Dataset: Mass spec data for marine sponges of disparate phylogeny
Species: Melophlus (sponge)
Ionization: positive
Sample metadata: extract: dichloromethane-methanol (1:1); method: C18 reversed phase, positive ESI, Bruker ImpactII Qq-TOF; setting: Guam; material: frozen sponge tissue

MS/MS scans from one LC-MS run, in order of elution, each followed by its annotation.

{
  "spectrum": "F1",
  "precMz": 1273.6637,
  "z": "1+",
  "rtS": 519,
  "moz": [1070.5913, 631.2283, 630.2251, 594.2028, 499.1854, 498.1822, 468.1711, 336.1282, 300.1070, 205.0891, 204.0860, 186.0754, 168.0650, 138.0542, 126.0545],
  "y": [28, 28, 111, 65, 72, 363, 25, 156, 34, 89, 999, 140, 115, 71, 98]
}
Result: Ion formula C62H101N2O25+; adduct and structure open. (p = 0.99).
Peak formulas, by exact mass: 126.0545 = C6H8NO2+ | 138.0542 = C7H8NO2+ | 168.0650 = C8H10NO3+ | 186.0754 = C8H12NO4+ | 204.0860 = C8H14NO5+ | 336.1282 = C13H22NO9+

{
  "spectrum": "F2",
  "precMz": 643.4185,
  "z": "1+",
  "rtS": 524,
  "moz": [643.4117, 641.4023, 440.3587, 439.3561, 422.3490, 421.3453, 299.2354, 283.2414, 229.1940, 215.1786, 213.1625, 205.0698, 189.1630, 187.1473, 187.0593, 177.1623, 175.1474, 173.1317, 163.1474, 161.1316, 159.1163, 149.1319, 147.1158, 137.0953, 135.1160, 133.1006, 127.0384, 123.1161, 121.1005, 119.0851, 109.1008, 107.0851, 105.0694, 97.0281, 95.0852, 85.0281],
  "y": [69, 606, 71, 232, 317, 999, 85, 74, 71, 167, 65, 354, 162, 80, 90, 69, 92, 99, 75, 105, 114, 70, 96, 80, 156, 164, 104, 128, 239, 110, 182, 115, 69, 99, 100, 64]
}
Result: Ion formula C38H59O8+; adduct and structure open. (p = 0.99).
Peak formulas, by exact mass: 85.0281 = C4H5O2+ | 95.0852 = C7H11+ | 97.0281 = C5H5O2+ | 105.0694 = C8H9+ | 107.0851 = C8H11+ | 109.1008 = C8H13+ | 119.0851 = C9H11+ | 121.1005 = C9H13+ | 123.1161 = C9H15+ | 127.0384 = C6H7O3+ | 133.1006 = C10H13+ | 135.1160 = C10H15+ | 137.0953 = C9H13O+ | 147.1158 = C11H15+ | 149.1319 = C11H17+ | 159.1163 = C12H15+ | 161.1316 = C12H17+ | 163.1474 = C12H19+ | 173.1317 = C13H17+ | 175.1474 = C13H19+ | 177.1623 = C13H21+ | 187.0593 = C8H11O5+ | 187.1473 = C14H19+ | 189.1630 = C14H21+ | 205.0698 = C8H13O6+ | 213.1625 = C16H21+ | 215.1786 = C16H23+ | 229.1940 = C17H25+ | 283.2414 = C21H31+ | 299.2354 = C21H31O+ | 421.3453 = C30H45O+ | 439.3561 = C30H47O2+ | 643.4117 = precursor

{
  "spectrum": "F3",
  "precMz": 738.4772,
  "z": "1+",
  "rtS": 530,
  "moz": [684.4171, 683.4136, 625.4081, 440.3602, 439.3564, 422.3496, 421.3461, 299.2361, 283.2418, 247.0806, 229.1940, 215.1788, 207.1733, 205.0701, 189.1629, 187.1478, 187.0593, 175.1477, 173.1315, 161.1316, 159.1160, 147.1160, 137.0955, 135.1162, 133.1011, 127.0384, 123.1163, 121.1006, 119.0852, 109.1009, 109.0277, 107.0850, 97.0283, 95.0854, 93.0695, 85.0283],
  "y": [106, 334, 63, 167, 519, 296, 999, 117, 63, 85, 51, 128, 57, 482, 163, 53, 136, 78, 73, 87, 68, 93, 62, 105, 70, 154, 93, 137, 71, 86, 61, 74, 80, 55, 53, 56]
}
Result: C40H68NO11+; most likely C40H64O11 as [M+NH4]+. No structure assigned. (p = 0.97).
Peak formulas, by exact mass: 85.0283 = C4H5O2+ | 93.0695 = C7H9+ | 95.0854 = C7H11+ | 97.0283 = C5H5O2+ | 107.0850 = C8H11+ | 109.0277 = C6H5O2+ | 109.1009 = C8H13+ | 119.0852 = C9H11+ | 121.1006 = C9H13+ | 123.1163 = C9H15+ | 127.0384 = C6H7O3+ | 133.1011 = C10H13+ | 135.1162 = C10H15+ | 137.0955 = C9H13O+ | 147.1160 = C11H15+ | 159.1160 = C12H15+ | 161.1316 = C12H17+ | 173.1315 = C13H17+ | 175.1477 = C13H19+ | 187.0593 = C8H11O5+ | 187.1478 = C14H19+ | 189.1629 = C14H21+ | 205.0701 = C8H13O6+ | 207.1733 = C14H23O+ | 215.1788 = C16H23+ | 229.1940 = C17H25+ | 247.0806 = C10H15O7+ | 283.2418 = C21H31+ | 299.2361 = C21H31O+ | 421.3461 = C30H45O+ | 439.3564 = C30H47O2+ | 625.4081 = C38H57O7+

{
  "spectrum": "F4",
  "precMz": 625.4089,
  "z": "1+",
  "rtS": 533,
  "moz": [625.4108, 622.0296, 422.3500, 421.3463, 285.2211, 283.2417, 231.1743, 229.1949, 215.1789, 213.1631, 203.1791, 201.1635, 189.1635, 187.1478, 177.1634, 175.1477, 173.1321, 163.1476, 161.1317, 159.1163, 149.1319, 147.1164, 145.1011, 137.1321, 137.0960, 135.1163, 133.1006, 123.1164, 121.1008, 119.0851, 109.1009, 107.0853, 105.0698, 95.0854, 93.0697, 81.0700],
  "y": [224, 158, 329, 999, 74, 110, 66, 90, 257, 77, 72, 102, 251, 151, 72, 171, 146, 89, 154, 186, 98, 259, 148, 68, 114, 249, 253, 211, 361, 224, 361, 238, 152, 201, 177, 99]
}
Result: Ion formula probably C38H57O7+. (p = 0.78).
Peak formulas, by exact mass: 81.0700 = C6H9+ | 93.0697 = C7H9+ | 95.0854 = C7H11+ | 105.0698 = C8H9+ | 107.0853 = C8H11+ | 109.1009 = C8H13+ | 119.0851 = C9H11+ | 121.1008 = C9H13+ | 123.1164 = C9H15+ | 133.1006 = C10H13+ | 135.1163 = C10H15+ | 137.0960 = C9H13O+ | 137.1321 = C10H17+ | 145.1011 = C11H13+ | 147.1164 = C11H15+ | 149.1319 = C11H17+ | 159.1163 = C12H15+ | 161.1317 = C12H17+ | 163.1476 = C12H19+ | 173.1321 = C13H17+ | 175.1477 = C13H19+ | 177.1634 = C13H21+ | 187.1478 = C14H19+ | 189.1635 = C14H21+ | 201.1635 = C15H21+ | 203.1791 = C15H23+ | 213.1631 = C16H21+ | 215.1789 = C16H23+ | 229.1949 = C17H25+ | 231.1743 = C16H23O+ | 283.2417 = C21H31+ | 285.2211 = C20H29O+ | 421.3463 = C30H45O+ | 625.4108 = precursor

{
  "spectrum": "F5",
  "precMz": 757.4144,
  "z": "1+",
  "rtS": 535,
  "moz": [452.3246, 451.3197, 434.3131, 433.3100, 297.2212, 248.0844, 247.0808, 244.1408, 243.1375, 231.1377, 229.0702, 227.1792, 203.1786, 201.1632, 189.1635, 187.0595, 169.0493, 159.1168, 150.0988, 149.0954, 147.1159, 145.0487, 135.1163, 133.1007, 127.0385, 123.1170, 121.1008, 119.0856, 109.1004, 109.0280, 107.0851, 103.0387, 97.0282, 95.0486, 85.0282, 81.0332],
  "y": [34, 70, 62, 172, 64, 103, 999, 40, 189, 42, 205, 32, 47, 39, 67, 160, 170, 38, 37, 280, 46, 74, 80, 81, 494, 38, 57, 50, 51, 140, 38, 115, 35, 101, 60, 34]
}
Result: Ion formula C42H61O12+; adduct and structure open. (p = 0.93).
Peak formulas, by exact mass: 85.0282 = C4H5O2+ | 95.0486 = C6H7O+ | 103.0387 = C4H7O3+ | 109.0280 = C6H5O2+ | 109.1004 = C8H13+ | 119.0856 = C9H11+ | 121.1008 = C9H13+ | 127.0385 = C6H7O3+ | 133.1007 = C10H13+ | 135.1163 = C10H15+ | 145.0487 = C6H9O4+ | 147.1159 = C11H15+ | 149.0954 = C10H13O+ | 169.0493 = C8H9O4+ | 187.0595 = C8H11O5+ | 189.1635 = C14H21+ | 203.1786 = C15H23+ | 229.0702 = C10H13O6+ | 231.1377 = C15H19O2+ | 243.1375 = C16H19O2+ | 247.0808 = C10H15O7+ | 297.2212 = C21H29O+ | 433.3100 = C30H41O2+ | 451.3197 = C30H43O3+

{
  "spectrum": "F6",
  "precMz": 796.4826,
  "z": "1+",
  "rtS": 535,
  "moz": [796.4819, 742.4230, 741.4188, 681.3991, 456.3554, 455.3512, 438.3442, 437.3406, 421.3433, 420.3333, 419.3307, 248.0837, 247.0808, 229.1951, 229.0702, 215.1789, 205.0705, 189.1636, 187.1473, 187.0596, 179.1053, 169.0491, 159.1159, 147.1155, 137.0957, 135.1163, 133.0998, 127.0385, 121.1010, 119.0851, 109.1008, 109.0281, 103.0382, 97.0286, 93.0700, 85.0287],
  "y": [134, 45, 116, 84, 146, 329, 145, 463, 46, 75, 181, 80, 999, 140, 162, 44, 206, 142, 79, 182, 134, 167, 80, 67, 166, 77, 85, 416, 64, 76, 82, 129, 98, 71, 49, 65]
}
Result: C42H70NO13+; most likely C42H66O13 as [M+NH4]+. No structure assigned. Class: Prenol lipids. (p = 0.97).
Peak formulas, by exact mass: 85.0287 = C4H5O2+ | 93.0700 = C7H9+ | 97.0286 = C5H5O2+ | 103.0382 = C4H7O3+ | 109.0281 = C6H5O2+ | 109.1008 = C8H13+ | 119.0851 = C9H11+ | 121.1010 = C9H13+ | 127.0385 = C6H7O3+ | 135.1163 = C10H15+ | 137.0957 = C9H13O+ | 147.1155 = C11H15+ | 159.1159 = C12H15+ | 169.0491 = C8H9O4+ | 179.1053 = C11H15O2+ | 187.0596 = C8H11O5+ | 187.1473 = C14H19+ | 189.1636 = C14H21+ | 205.0705 = C8H13O6+ | 215.1789 = C16H23+ | 229.0702 = C10H13O6+ | 229.1951 = C17H25+ | 247.0808 = C10H15O7+ | 419.3307 = C30H43O+ | 437.3406 = C30H45O2+ | 455.3512 = C30H47O3+ | 681.3991 = C40H57O9+ | 796.4819 = precursor

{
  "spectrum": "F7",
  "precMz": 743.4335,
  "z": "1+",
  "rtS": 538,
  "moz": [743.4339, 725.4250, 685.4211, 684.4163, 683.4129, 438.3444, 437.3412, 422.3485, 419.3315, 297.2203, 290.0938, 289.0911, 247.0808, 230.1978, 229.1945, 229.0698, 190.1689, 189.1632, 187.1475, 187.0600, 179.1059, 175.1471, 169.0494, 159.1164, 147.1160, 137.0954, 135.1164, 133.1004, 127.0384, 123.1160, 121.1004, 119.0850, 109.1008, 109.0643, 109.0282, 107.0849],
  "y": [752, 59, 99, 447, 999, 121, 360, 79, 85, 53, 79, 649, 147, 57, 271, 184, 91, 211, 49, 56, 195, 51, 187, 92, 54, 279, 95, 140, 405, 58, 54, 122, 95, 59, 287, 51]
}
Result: Ion formula C42H63O11+; adduct and structure open. (p = 0.93).
Peak formulas, by exact mass: 107.0849 = C8H11+ | 109.0282 = C6H5O2+ | 109.0643 = C7H9O+ | 109.1008 = C8H13+ | 119.0850 = C9H11+ | 121.1004 = C9H13+ | 123.1160 = C9H15+ | 127.0384 = C6H7O3+ | 133.1004 = C10H13+ | 135.1164 = C10H15+ | 137.0954 = C9H13O+ | 147.1160 = C11H15+ | 159.1164 = C12H15+ | 169.0494 = C8H9O4+ | 175.1471 = C13H19+ | 179.1059 = C11H15O2+ | 187.0600 = C8H11O5+ | 187.1475 = C14H19+ | 189.1632 = C14H21+ | 229.0698 = C10H13O6+ | 229.1945 = C17H25+ | 247.0808 = C10H15O7+ | 289.0911 = C12H17O8+ | 297.2203 = C21H29O+ | 419.3315 = C30H43O+ | 437.3412 = C30H45O2+ | 683.4129 = C40H59O9+ | 725.4250 = C42H61O10+ | 743.4339 = precursor

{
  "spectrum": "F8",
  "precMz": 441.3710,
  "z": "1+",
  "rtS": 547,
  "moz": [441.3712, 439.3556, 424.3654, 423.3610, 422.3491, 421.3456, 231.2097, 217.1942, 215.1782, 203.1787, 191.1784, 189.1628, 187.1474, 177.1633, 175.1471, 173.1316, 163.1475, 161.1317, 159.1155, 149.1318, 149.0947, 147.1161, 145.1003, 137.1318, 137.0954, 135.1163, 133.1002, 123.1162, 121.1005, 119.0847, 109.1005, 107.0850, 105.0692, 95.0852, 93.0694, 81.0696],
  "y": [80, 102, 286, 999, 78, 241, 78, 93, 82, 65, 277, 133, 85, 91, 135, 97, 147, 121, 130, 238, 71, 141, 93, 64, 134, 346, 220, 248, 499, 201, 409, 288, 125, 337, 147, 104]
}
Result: C30H49O2+; most likely C30H48O2 as [M+H]+. No structure assigned. Class: Prenol lipids. (p = 0.77).
Peak formulas, by exact mass: 81.0696 = C6H9+ | 93.0694 = C7H9+ | 95.0852 = C7H11+ | 105.0692 = C8H9+ | 107.0850 = C8H11+ | 109.1005 = C8H13+ | 119.0847 = C9H11+ | 121.1005 = C9H13+ | 123.1162 = C9H15+ | 133.1002 = C10H13+ | 135.1163 = C10H15+ | 137.0954 = C9H13O+ | 137.1318 = C10H17+ | 145.1003 = C11H13+ | 147.1161 = C11H15+ | 149.0947 = C10H13O+ | 149.1318 = C11H17+ | 159.1155 = C12H15+ | 161.1317 = C12H17+ | 163.1475 = C12H19+ | 173.1316 = C13H17+ | 175.1471 = C13H19+ | 177.1633 = C13H21+ | 187.1474 = C14H19+ | 189.1628 = C14H21+ | 191.1784 = C14H23+ | 203.1787 = C15H23+ | 215.1782 = C16H23+ | 217.1942 = C16H25+ | 231.2097 = C17H27+ | 423.3610 = C30H47O+ | 441.3712 = precursor
Structure candidates, most likely first: Soyaspongenol C, CC1(C)C=CC2(C)CCC3(C)C(=CCC4C5(C)CCC(O)C(C)(CO)C5CCC43C)C2C1 as [M+H]+ (14%) | soyasapogenol B, CC1(C)CC(O)C2(C)CCC3(C)C(=CCC4C5(C)CCC(O)C(C)(CO)C5CCC43C)C2C1 as [M+H-H2O]+ (8%) | CC1C(=O)CCC2C1(C)CCC1C2(C)CCC2(C)C3CC(C)(CO)CCC3(CO)CCC12C as [M+H-H2O]+ (3%) | none of these (75%)

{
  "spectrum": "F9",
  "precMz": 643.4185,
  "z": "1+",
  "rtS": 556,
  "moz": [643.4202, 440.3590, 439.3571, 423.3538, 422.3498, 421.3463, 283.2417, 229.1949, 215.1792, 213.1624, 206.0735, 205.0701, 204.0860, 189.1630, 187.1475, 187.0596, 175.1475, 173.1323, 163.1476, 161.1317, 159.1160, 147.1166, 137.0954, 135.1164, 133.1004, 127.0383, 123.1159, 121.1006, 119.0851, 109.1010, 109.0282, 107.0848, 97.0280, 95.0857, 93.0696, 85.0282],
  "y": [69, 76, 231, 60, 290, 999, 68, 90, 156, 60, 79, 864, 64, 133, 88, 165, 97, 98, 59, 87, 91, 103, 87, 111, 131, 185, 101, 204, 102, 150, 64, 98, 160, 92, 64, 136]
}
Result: Ion formula C38H59O8+; adduct and structure open. (p = 0.99).
Peak formulas, by exact mass: 85.0282 = C4H5O2+ | 93.0696 = C7H9+ | 95.0857 = C7H11+ | 97.0280 = C5H5O2+ | 107.0848 = C8H11+ | 109.0282 = C6H5O2+ | 109.1010 = C8H13+ | 119.0851 = C9H11+ | 121.1006 = C9H13+ | 123.1159 = C9H15+ | 127.0383 = C6H7O3+ | 133.1004 = C10H13+ | 135.1164 = C10H15+ | 137.0954 = C9H13O+ | 147.1166 = C11H15+ | 159.1160 = C12H15+ | 161.1317 = C12H17+ | 163.1476 = C12H19+ | 173.1323 = C13H17+ | 175.1475 = C13H19+ | 187.0596 = C8H11O5+ | 187.1475 = C14H19+ | 189.1630 = C14H21+ | 205.0701 = C8H13O6+ | 213.1624 = C16H21+ | 215.1792 = C16H23+ | 229.1949 = C17H25+ | 283.2417 = C21H31+ | 421.3463 = C30H45O+ | 439.3571 = C30H47O2+ | 643.4202 = precursor

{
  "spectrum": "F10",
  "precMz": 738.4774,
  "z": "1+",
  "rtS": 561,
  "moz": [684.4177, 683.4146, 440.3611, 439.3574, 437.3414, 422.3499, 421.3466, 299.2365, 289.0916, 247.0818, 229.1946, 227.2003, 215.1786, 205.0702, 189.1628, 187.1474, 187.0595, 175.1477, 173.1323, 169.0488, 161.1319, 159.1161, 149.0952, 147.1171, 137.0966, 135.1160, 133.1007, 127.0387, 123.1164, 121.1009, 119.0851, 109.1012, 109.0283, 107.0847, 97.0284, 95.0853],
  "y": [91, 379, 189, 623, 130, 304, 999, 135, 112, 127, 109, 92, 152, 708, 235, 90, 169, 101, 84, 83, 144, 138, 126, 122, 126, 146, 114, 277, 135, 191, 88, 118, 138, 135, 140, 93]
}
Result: C40H68NO11+; most likely C40H64O11 as [M+NH4]+. No structure assigned. (p = 0.97).
Peak formulas, by exact mass: 95.0853 = C7H11+ | 97.0284 = C5H5O2+ | 107.0847 = C8H11+ | 109.0283 = C6H5O2+ | 109.1012 = C8H13+ | 119.0851 = C9H11+ | 121.1009 = C9H13+ | 123.1164 = C9H15+ | 127.0387 = C6H7O3+ | 133.1007 = C10H13+ | 135.1160 = C10H15+ | 137.0966 = C9H13O+ | 147.1171 = C11H15+ | 149.0952 = C10H13O+ | 159.1161 = C12H15+ | 161.1319 = C12H17+ | 169.0488 = C8H9O4+ | 173.1323 = C13H17+ | 175.1477 = C13H19+ | 187.0595 = C8H11O5+ | 187.1474 = C14H19+ | 189.1628 = C14H21+ | 205.0702 = C8H13O6+ | 215.1786 = C16H23+ | 227.2003 = C14H27O2+ | 229.1946 = C17H25+ | 247.0818 = C10H15O7+ | 289.0916 = C12H17O8+ | 299.2365 = C21H31O+ | 421.3466 = C30H45O+ | 437.3414 = C30H45O2+ | 439.3574 = C30H47O2+

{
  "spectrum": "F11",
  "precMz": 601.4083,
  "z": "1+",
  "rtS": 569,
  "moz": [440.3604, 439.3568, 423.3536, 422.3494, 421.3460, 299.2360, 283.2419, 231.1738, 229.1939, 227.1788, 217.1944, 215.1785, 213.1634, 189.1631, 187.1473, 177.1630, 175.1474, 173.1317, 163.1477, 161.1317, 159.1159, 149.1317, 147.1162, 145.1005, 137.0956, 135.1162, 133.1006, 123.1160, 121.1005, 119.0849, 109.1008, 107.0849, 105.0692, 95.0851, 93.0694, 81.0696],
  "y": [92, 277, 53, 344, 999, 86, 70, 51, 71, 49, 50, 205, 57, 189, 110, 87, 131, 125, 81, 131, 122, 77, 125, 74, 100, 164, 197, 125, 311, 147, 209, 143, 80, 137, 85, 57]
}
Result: Ion formula C36H57O7+; adduct and structure open. (p = 0.99).
Peak formulas, by exact mass: 81.0696 = C6H9+ | 93.0694 = C7H9+ | 95.0851 = C7H11+ | 105.0692 = C8H9+ | 107.0849 = C8H11+ | 109.1008 = C8H13+ | 119.0849 = C9H11+ | 121.1005 = C9H13+ | 123.1160 = C9H15+ | 133.1006 = C10H13+ | 135.1162 = C10H15+ | 137.0956 = C9H13O+ | 145.1005 = C11H13+ | 147.1162 = C11H15+ | 149.1317 = C11H17+ | 159.1159 = C12H15+ | 161.1317 = C12H17+ | 163.1477 = C12H19+ | 173.1317 = C13H17+ | 175.1474 = C13H19+ | 177.1630 = C13H21+ | 187.1473 = C14H19+ | 189.1631 = C14H21+ | 213.1634 = C16H21+ | 215.1785 = C16H23+ | 217.1944 = C16H25+ | 227.1788 = C17H23+ | 229.1939 = C17H25+ | 231.1738 = C16H23O+ | 283.2419 = C21H31+ | 299.2360 = C21H31O+ | 421.3460 = C30H45O+ | 439.3568 = C30H47O2+

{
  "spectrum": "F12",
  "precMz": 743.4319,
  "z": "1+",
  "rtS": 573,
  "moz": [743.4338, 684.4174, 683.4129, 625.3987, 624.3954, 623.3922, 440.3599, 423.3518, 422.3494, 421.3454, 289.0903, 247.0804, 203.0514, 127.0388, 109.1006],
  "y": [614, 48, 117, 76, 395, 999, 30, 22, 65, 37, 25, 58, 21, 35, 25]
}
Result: C40H64NaO11+; most likely C40H64O11 as [M+Na]+. No structure assigned. (p = 0.97).
Peak formulas, by exact mass: 247.0804 = C10H15O7+ | 743.4338 = precursor

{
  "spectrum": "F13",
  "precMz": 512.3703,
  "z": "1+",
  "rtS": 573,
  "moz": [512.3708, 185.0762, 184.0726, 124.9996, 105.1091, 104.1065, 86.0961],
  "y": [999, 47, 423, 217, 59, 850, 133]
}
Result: Ion formula C25H55NO7P+; adduct and structure open. Class: Glycerophospholipids. (p = 0.99).
Peak formulas, by exact mass: 86.0961 = C5H12N+ | 104.1065 = C5H14NO+ | 124.9996 = C2H6O4P+ | 184.0726 = C5H15NO4P+ | 512.3708 = precursor

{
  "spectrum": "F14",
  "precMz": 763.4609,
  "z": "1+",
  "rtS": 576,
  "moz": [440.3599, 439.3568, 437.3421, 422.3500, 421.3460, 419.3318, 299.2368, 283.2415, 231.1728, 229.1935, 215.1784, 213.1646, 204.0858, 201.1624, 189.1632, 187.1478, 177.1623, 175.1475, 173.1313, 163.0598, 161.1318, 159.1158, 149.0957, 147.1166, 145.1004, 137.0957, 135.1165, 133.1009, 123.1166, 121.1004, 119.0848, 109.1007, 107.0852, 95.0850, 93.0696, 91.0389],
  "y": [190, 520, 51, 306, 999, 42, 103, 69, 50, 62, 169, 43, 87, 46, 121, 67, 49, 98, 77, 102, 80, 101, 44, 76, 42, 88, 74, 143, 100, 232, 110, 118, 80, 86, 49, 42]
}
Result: Ion formula C42H67O12+; adduct and structure open. (p = 0.99).
Peak formulas, by exact mass: 91.0389 = C3H7O3+ | 93.0696 = C7H9+ | 95.0850 = C7H11+ | 107.0852 = C8H11+ | 109.1007 = C8H13+ | 119.0848 = C9H11+ | 121.1004 = C9H13+ | 123.1166 = C9H15+ | 133.1009 = C10H13+ | 135.1165 = C10H15+ | 137.0957 = C9H13O+ | 145.1004 = C11H13+ | 147.1166 = C11H15+ | 149.0957 = C10H13O+ | 159.1158 = C12H15+ | 161.1318 = C12H17+ | 163.0598 = C6H11O5+ | 173.1313 = C13H17+ | 175.1475 = C13H19+ | 187.1478 = C14H19+ | 189.1632 = C14H21+ | 201.1624 = C15H21+ | 215.1784 = C16H23+ | 229.1935 = C17H25+ | 231.1728 = C16H23O+ | 283.2415 = C21H31+ | 299.2368 = C21H31O+ | 419.3318 = C30H43O+ | 421.3460 = C30H45O+ | 437.3421 = C30H45O2+ | 439.3568 = C30H47O2+

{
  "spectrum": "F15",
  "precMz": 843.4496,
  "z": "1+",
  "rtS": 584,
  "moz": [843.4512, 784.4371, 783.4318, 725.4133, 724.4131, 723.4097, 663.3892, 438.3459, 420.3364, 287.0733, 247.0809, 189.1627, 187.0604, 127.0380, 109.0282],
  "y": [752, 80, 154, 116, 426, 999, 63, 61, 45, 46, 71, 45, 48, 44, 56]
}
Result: C44H68NaO14+; most likely C44H68O14 as [M+Na]+. No structure assigned. Class: Prenol lipids. (p = 0.98).
Peak formulas, by exact mass: 109.0282 = C6H5O2+ | 127.0380 = C6H7O3+ | 187.0604 = C8H11O5+ | 189.1627 = C14H21+ | 247.0809 = C10H15O7+ | 287.0733 = C10H16NaO8+ | 663.3892 = C31H60NaO13+ | 783.4318 = C44H63O12+ | 843.4512 = precursor
Structure candidates for C44H68O14 [M+Na]+, most likely first: pouoside D, CC(=O)OC(C=C(C)C(CC1C(C)=CCC(=O)C1(C)C)OC(C)=O)CC=C(C)CCC1C(C)(OC(C)=O)CCC(OC2OC(CO)C(O)C(O)C2OC(C)=O)C1(C)C (13%) | none of these (87%)

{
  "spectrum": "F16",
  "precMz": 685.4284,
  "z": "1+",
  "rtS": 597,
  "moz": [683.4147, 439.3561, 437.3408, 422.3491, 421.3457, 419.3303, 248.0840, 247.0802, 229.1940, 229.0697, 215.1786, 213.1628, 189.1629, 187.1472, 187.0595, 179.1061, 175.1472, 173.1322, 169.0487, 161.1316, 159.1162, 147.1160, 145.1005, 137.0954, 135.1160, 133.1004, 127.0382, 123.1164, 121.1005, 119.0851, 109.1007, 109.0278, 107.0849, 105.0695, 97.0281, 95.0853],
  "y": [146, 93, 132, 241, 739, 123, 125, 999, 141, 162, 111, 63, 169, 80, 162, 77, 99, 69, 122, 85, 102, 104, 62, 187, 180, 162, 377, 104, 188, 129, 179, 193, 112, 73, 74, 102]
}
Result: Ion formula C40H61O9+; adduct and structure open. (p = 0.93).
Peak formulas, by exact mass: 95.0853 = C7H11+ | 97.0281 = C5H5O2+ | 105.0695 = C8H9+ | 107.0849 = C8H11+ | 109.0278 = C6H5O2+ | 109.1007 = C8H13+ | 119.0851 = C9H11+ | 121.1005 = C9H13+ | 123.1164 = C9H15+ | 127.0382 = C6H7O3+ | 133.1004 = C10H13+ | 135.1160 = C10H15+ | 137.0954 = C9H13O+ | 145.1005 = C11H13+ | 147.1160 = C11H15+ | 159.1162 = C12H15+ | 161.1316 = C12H17+ | 169.0487 = C8H9O4+ | 173.1322 = C13H17+ | 175.1472 = C13H19+ | 179.1061 = C11H15O2+ | 187.0595 = C8H11O5+ | 187.1472 = C14H19+ | 189.1629 = C14H21+ | 213.1628 = C16H21+ | 215.1786 = C16H23+ | 229.0697 = C10H13O6+ | 229.1940 = C17H25+ | 247.0802 = C10H15O7+ | 419.3303 = C30H43O+ | 421.3457 = C30H45O+ | 437.3408 = C30H45O2+ | 439.3561 = C30H47O2+

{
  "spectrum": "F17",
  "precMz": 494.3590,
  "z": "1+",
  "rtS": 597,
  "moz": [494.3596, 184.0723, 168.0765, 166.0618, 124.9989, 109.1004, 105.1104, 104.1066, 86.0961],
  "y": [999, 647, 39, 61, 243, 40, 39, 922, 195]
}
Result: Lipid LPC O-17:1 (C25H52NO6P, [M+H]+); chains and positions are not fixed. (p = 0.92).
Peak formulas, by exact mass: 86.0961 = C5H12N+ | 104.1066 = C5H14NO+ | 109.1004 = C8H13+ | 124.9989 = C2H6O4P+ | 166.0618 = C5H13NO3P+ | 184.0723 = C5H15NO4P+ | 494.3596 = precursor

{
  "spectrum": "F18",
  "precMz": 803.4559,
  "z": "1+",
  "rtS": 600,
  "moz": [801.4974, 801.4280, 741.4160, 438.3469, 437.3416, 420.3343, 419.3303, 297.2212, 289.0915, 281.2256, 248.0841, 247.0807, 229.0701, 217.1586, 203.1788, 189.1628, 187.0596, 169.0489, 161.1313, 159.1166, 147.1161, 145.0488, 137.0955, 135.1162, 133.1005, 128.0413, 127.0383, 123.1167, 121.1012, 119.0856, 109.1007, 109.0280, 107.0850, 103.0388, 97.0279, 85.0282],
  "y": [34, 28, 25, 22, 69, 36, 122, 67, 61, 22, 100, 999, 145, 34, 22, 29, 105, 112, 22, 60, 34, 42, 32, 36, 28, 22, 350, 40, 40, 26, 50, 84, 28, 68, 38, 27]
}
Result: Ion formula C44H67O13+; adduct and structure open. (p = 0.95).
Peak formulas, by exact mass: 103.0388 = C4H7O3+ | 109.0280 = C6H5O2+ | 109.1007 = C8H13+ | 121.1012 = C9H13+ | 123.1167 = C9H15+ | 127.0383 = C6H7O3+ | 145.0488 = C6H9O4+ | 159.1166 = C12H15+ | 169.0489 = C8H9O4+ | 187.0596 = C8H11O5+ | 229.0701 = C10H13O6+ | 247.0807 = C10H15O7+ | 289.0915 = C12H17O8+ | 297.2212 = C21H29O+ | 419.3303 = C30H43O+ | 437.3416 = C30H45O2+
